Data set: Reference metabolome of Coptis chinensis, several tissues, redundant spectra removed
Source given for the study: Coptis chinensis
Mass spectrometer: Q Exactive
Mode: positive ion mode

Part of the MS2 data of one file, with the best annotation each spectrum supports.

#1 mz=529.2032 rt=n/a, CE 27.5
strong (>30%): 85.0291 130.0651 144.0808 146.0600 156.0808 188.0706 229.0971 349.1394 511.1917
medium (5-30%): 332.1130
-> C23H33N2O12+; most likely C23H32N2O12 as [M+H]+. No structure assigned. Estimated probability 0.99.
Peak formulas, by exact mass: 85.0291: C4H5O2+; 130.0651: C9H8N+; 144.0808: C10H10N+; 146.0600: C9H8NO+; 156.0808: C11H10N+; 188.0706: C11H10NO2+; 229.0971: C13H13N2O2+; 332.1130: C17H18NO6+; 349.1394: C17H21N2O6+; 511.1917: C23H31N2O11+

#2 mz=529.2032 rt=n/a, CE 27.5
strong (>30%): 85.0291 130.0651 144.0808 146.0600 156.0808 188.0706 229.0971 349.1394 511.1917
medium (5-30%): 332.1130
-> C23H33N2O12+; most likely C23H32N2O12 as [M+H]+. No structure assigned. Estimated probability 0.99.
Peak formulas, by exact mass: 85.0291: C4H5O2+; 130.0651: C9H8N+; 144.0808: C10H10N+; 146.0600: C9H8NO+; 156.0808: C11H10N+; 188.0706: C11H10NO2+; 229.0971: C13H13N2O2+; 332.1130: C17H18NO6+; 349.1394: C17H21N2O6+; 511.1917: C23H31N2O11+

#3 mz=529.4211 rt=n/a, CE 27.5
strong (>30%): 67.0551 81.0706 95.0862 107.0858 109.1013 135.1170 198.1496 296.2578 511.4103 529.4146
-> Best ion formula, uncertain: C29H57N2O6+. Estimated probability 0.83.
Peak formulas, by exact mass: 67.0551: C5H7+; 81.0706: C6H9+; 95.0862: C7H11+; 107.0858: C8H11+; 109.1013: C8H13+; 135.1170: C10H15+; 198.1496: C11H20NO2+; 296.2578: C18H34NO2+; 511.4103: C29H55N2O5+

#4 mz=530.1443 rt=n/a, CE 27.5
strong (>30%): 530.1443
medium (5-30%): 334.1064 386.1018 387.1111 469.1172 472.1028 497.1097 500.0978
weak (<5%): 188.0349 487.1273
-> C29H24NO9+; most likely C29H23NO9 as [M+H]+. No structure assigned. Estimated probability 0.98.
Peak formulas, by exact mass: 188.0349: C10H6NO3+; 334.1064: C20H16NO4+; 386.1018: C23H16NO5+; 387.1111: C23H17NO5+•; 469.1172: C27H19NO7+•; 472.1028: C26H18NO8+; 487.1273: C27H21NO8+•; 497.1097: C28H19NO8+•; 500.0978: C27H18NO9+; 530.1443: C29H24NO9+ (precursor)

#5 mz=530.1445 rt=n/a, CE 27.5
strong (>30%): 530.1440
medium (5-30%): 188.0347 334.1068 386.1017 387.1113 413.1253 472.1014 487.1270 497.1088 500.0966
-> C29H24NO9+; most likely C29H23NO9 as [M+H]+. No structure assigned. Estimated probability 0.97.
Peak formulas, by exact mass: 188.0347: C10H6NO3+; 334.1068: C20H16NO4+; 386.1017: C23H16NO5+; 387.1113: C23H17NO5+•; 413.1253: C25H19NO5+•; 472.1014: C26H18NO8+; 487.1270: C27H21NO8+•; 497.1088: C28H19NO8+•; 500.0966: C27H18NO9+; 530.1440: C29H24NO9+ (precursor)

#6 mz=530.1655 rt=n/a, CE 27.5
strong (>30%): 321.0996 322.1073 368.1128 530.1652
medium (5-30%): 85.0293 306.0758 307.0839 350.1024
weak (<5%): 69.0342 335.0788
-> Composition C26H28NO11+; not identified further. Estimated probability 0.98.
Peak formulas, by exact mass: 69.0342: C4H5O+; 85.0293: C4H5O2+; 306.0758: C18H12NO4+; 307.0839: C18H13NO4+•; 321.0996: C19H15NO4+•; 322.1073: C19H16NO4+; 350.1024: C20H16NO5+; 368.1128: C20H18NO6+; 530.1652: C26H28NO11+ (precursor)

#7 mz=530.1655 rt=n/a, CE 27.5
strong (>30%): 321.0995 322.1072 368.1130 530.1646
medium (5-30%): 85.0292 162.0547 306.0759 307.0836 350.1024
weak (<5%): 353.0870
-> Composition C26H28NO11+; not identified further. Estimated probability 0.98.
Peak formulas, by exact mass: 85.0292: C4H5O2+; 162.0547: C9H8NO2+; 306.0759: C18H12NO4+; 307.0836: C18H13NO4+•; 321.0995: C19H15NO4+•; 322.1072: C19H16NO4+; 350.1024: C20H16NO5+; 353.0870: C16H17O9+; 368.1130: C20H18NO6+; 530.1646: C26H28NO11+ (precursor)

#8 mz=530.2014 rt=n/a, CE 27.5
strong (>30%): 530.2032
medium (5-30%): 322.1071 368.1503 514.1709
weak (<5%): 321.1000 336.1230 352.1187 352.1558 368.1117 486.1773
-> Composition C27H32NO10+; not identified further. Estimated probability 0.95.
Peak formulas, by exact mass: 321.1000: C19H15NO4+•; 322.1071: C19H16NO4+; 336.1230: C20H18NO4+; 352.1187: C20H18NO5+; 352.1558: C21H22NO4+; 368.1117: C20H18NO6+; 368.1503: C21H22NO5+; 486.1773: C25H28NO9+; 514.1709: C26H28NO10+; 530.2032: C27H32NO10+ (precursor)

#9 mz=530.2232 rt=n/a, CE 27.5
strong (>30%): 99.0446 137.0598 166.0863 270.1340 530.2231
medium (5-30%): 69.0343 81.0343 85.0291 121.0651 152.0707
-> Best ion formula, uncertain: C24H36NO12+. Estimated probability 0.88.
Peak formulas, by exact mass: 69.0343: C4H5O+; 81.0343: C5H5O+; 85.0291: C4H5O2+; 99.0446: C5H7O2+; 121.0651: C8H9O+; 137.0598: C8H9O2+; 152.0707: C8H10NO2+; 166.0863: C9H12NO2+; 270.1340: C13H20NO5+; 530.2231: C24H36NO12+ (precursor)

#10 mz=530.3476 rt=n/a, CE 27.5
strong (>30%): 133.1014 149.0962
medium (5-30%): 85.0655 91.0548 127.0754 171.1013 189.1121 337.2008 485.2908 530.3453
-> C31H48NO6+; most likely C31H44O6 as [M+NH4]+. No structure assigned. Class: Benzene and substituted derivatives. Estimated probability 0.90.
Peak formulas, by exact mass: 85.0655: C5H9O+; 91.0548: C7H7+; 127.0754: C7H11O2+; 133.1014: C10H13+; 149.0962: C10H13O+; 171.1013: C9H15O3+; 189.1121: C9H17O4+; 337.2008: C19H29O5+; 485.2908: C29H41O6+; 530.3453: C31H48NO6+ (precursor)

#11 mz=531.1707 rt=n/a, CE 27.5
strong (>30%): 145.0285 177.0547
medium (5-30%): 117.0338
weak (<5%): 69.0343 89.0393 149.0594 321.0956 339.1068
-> Composition C23H31O14+; not identified further. Estimated probability 1.00.
Peak formulas, by exact mass: 117.0338: C8H5O+; 145.0285: C9H5O2+; 177.0547: C10H9O3+

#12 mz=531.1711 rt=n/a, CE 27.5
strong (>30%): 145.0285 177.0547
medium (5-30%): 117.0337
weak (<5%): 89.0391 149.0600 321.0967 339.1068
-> Composition C23H31O14+; not identified further. Estimated probability 1.00.
Peak formulas, by exact mass: 117.0337: C8H5O+; 145.0285: C9H5O2+; 177.0547: C10H9O3+

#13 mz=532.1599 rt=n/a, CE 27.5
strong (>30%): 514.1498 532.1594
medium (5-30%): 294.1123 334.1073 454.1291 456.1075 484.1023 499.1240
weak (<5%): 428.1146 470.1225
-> C29H26NO9+; most likely C29H25NO9 as [M+H]+. No structure assigned. Estimated probability 0.97.
Peak formulas, by exact mass: 294.1123: C18H16NO3+; 334.1073: C20H16NO4+; 428.1146: C25H18NO6+; 454.1291: C27H20NO6+; 456.1075: C26H18NO7+; 470.1225: C27H20NO7+; 484.1023: C27H18NO8+; 514.1498: C29H24NO8+; 532.1594: C29H26NO9+ (precursor)

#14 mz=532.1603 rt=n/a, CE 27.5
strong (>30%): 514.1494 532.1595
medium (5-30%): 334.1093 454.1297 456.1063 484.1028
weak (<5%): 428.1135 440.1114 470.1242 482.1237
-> Composition C29H26NO9+; not identified further. Estimated probability 1.00.
Peak formulas, by exact mass: 428.1135: C25H18NO6+; 454.1297: C27H20NO6+; 456.1063: C26H18NO7+; 470.1242: C27H20NO7+; 482.1237: C28H20NO7+; 484.1028: C27H18NO8+; 514.1494: C29H24NO8+; 532.1595: C29H26NO9+ (precursor)

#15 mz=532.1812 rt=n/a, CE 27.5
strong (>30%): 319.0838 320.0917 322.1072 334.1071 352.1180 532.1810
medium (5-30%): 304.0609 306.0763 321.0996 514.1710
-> Composition C26H30NO11+; not identified further. Estimated probability 0.99.
Peak formulas, by exact mass: 306.0763: C18H12NO4+; 319.0838: C19H13NO4+•; 320.0917: C19H14NO4+; 321.0996: C19H15NO4+•; 322.1072: C19H16NO4+; 334.1071: C20H16NO4+; 352.1180: C20H18NO5+; 514.1710: C26H28NO10+; 532.1810: C26H30NO11+ (precursor)

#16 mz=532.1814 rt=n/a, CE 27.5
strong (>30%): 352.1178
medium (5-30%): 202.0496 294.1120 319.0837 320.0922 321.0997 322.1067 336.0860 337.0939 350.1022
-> C26H30NO11+; most likely C26H29NO11 as [M+H]+. No structure assigned. Estimated probability 0.94.
Peak formulas, by exact mass: 202.0496: C11H8NO3+; 294.1120: C18H16NO3+; 320.0922: C19H14NO4+; 321.0997: C19H15NO4+•; 322.1067: C19H16NO4+; 336.0860: C19H14NO5+; 350.1022: C20H16NO5+; 352.1178: C20H18NO5+

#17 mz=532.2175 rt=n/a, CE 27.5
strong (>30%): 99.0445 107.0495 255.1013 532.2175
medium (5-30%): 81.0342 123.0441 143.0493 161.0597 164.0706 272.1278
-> Composition C27H34NO10+; not identified further. Estimated probability 0.95.
Peak formulas, by exact mass: 81.0342: C5H5O+; 99.0445: C5H7O2+; 107.0495: C7H7O+; 123.0441: C7H7O2+; 143.0493: C10H7O+; 161.0597: C10H9O2+; 164.0706: C9H10NO2+; 255.1013: C16H15O3+; 272.1278: C16H18NO3+; 532.2175: C27H34NO10+ (precursor)

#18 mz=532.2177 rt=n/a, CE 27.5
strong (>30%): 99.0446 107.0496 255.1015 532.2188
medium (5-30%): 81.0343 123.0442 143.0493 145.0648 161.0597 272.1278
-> Composition C27H34NO10+; not identified further. Estimated probability 0.95.
Peak formulas, by exact mass: 81.0343: C5H5O+; 99.0446: C5H7O2+; 107.0496: C7H7O+; 123.0442: C7H7O2+; 143.0493: C10H7O+; 145.0648: C10H9O+; 161.0597: C10H9O2+; 255.1015: C16H15O3+; 272.1278: C16H18NO3+; 532.2188: C27H34NO10+ (precursor)

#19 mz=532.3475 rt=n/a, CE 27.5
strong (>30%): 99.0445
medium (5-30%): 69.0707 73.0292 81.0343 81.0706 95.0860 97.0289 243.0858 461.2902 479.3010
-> C27H50NO9+; most likely C27H46O9 as [M+NH4]+. No structure assigned. Estimated probability 1.00.
Peak formulas, by exact mass: 69.0707: C5H9+; 73.0292: C3H5O2+; 81.0343: C5H5O+; 81.0706: C6H9+; 95.0860: C7H11+; 97.0289: C5H5O2+; 99.0445: C5H7O2+; 243.0858: C11H15O6+; 461.2902: C27H41O6+; 479.3010: C27H43O7+

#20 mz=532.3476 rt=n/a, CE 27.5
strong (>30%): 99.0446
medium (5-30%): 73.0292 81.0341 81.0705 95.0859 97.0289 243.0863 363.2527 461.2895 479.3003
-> C27H50NO9+; most likely C27H46O9 as [M+NH4]+. No structure assigned. Estimated probability 1.00.
Peak formulas, by exact mass: 73.0292: C3H5O2+; 81.0341: C5H5O+; 81.0705: C6H9+; 95.0859: C7H11+; 97.0289: C5H5O2+; 99.0446: C5H7O2+; 243.0863: C11H15O6+; 461.2895: C27H41O6+; 479.3003: C27H43O7+

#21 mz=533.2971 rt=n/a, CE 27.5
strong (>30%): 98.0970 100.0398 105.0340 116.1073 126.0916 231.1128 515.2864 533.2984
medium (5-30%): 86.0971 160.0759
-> Composition C27H41N4O7+; not identified further. Estimated probability 0.91.
Peak formulas, by exact mass: 86.0971: C5H12N+; 98.0970: C6H12N+; 100.0398: C4H6NO2+; 105.0340: C7H5O+; 116.1073: C6H14NO+; 126.0916: C7H12NO+; 160.0759: C10H10NO+; 231.1128: C13H15N2O2+; 515.2864: C27H39N4O6+; 533.2984: C27H41N4O7+ (precursor)

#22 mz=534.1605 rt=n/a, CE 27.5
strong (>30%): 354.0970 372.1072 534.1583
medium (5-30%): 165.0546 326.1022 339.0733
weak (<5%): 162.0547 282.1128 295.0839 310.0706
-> Composition C25H28NO12+; not identified further. Estimated probability 0.98.
Peak formulas, by exact mass: 162.0547: C9H8NO2+; 165.0546: C9H9O3+; 326.1022: C18H16NO5+; 354.0970: C19H16NO6+; 372.1072: C19H18NO7+; 534.1583: C25H28NO12+ (precursor)

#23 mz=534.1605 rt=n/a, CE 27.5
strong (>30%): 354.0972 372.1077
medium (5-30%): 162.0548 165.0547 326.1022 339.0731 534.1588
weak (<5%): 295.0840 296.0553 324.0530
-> Composition C25H28NO12+; not identified further. Estimated probability 0.98.
Peak formulas, by exact mass: 162.0548: C9H8NO2+; 165.0547: C9H9O3+; 326.1022: C18H16NO5+; 354.0972: C19H16NO6+; 372.1077: C19H18NO7+; 534.1588: C25H28NO12+ (precursor)

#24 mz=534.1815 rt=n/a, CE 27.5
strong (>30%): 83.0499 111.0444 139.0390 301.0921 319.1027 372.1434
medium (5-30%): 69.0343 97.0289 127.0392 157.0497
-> Composition C22H32NO14+; not identified further. Estimated probability 0.98.
Peak formulas, by exact mass: 69.0343: C4H5O+; 83.0499: C5H7O+; 97.0289: C5H5O2+; 111.0444: C6H7O2+; 127.0392: C6H7O3+; 139.0390: C7H7O3+; 157.0497: C7H9O4+; 301.0921: C13H17O8+; 319.1027: C13H19O9+; 372.1434: C20H22NO6+

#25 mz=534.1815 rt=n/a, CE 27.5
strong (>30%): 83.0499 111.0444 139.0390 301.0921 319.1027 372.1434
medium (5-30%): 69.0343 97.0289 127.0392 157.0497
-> Composition C22H32NO14+; not identified further. Estimated probability 0.98.
Peak formulas, by exact mass: 69.0343: C4H5O+; 83.0499: C5H7O+; 97.0289: C5H5O2+; 111.0444: C6H7O2+; 127.0392: C6H7O3+; 139.0390: C7H7O3+; 157.0497: C7H9O4+; 301.0921: C13H17O8+; 319.1027: C13H19O9+; 372.1434: C20H22NO6+

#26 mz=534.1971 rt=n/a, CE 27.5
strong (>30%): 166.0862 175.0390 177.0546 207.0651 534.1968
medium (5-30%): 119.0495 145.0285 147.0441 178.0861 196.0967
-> Composition C26H32NO11+; not identified further. Estimated probability 0.96.
Peak formulas, by exact mass: 119.0495: C8H7O+; 145.0285: C9H5O2+; 147.0441: C9H7O2+; 166.0862: C9H12NO2+; 175.0390: C10H7O3+; 177.0546: C10H9O3+; 178.0861: C10H12NO2+; 196.0967: C10H14NO3+; 207.0651: C11H11O4+; 534.1968: C26H32NO11+ (precursor)

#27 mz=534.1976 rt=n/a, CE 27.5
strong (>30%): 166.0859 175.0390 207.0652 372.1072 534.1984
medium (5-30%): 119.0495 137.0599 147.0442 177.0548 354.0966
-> Composition C26H32NO11+; not identified further. Estimated probability 0.96.
Peak formulas, by exact mass: 119.0495: C8H7O+; 137.0599: C8H9O2+; 147.0442: C9H7O2+; 166.0859: C9H12NO2+; 175.0390: C10H7O3+; 177.0548: C10H9O3+; 207.0652: C11H11O4+; 354.0966: C19H16NO6+; 372.1072: C19H18NO7+; 534.1984: C26H32NO11+ (precursor)

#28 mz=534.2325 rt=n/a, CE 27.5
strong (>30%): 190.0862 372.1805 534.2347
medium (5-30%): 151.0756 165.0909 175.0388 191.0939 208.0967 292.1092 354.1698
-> C27H36NO10+; most likely C27H35NO10 as [M+H]+. No structure assigned. Estimated probability 0.99.
Peak formulas, by exact mass: 151.0756: C9H11O2+; 165.0909: C10H13O2+; 175.0388: C10H7O3+; 190.0862: C11H12NO2+; 191.0939: C11H13NO2+•; 208.0967: C11H14NO3+; 292.1092: C19H16O3+•; 354.1698: C21H24NO4+; 372.1805: C21H26NO5+; 534.2347: C27H36NO10+ (precursor)

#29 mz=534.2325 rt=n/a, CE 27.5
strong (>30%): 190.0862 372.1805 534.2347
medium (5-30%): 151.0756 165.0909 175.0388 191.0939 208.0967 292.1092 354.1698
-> C27H36NO10+; most likely C27H35NO10 as [M+H]+. No structure assigned. Estimated probability 0.99.
Peak formulas, by exact mass: 151.0756: C9H11O2+; 165.0909: C10H13O2+; 175.0388: C10H7O3+; 190.0862: C11H12NO2+; 191.0939: C11H13NO2+•; 208.0967: C11H14NO3+; 292.1092: C19H16O3+•; 354.1698: C21H24NO4+; 372.1805: C21H26NO5+; 534.2347: C27H36NO10+ (precursor)

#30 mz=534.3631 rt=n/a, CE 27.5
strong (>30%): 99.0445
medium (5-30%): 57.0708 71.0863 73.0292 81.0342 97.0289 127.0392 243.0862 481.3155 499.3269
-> C27H52NO9+; most likely C27H48O9 as [M+NH4]+. No structure assigned. Estimated probability 0.99.
Peak formulas, by exact mass: 57.0708: C4H9+; 71.0863: C5H11+; 73.0292: C3H5O2+; 81.0342: C5H5O+; 97.0289: C5H5O2+; 99.0445: C5H7O2+; 127.0392: C6H7O3+; 243.0862: C11H15O6+; 481.3155: C27H45O7+; 499.3269: C27H47O8+
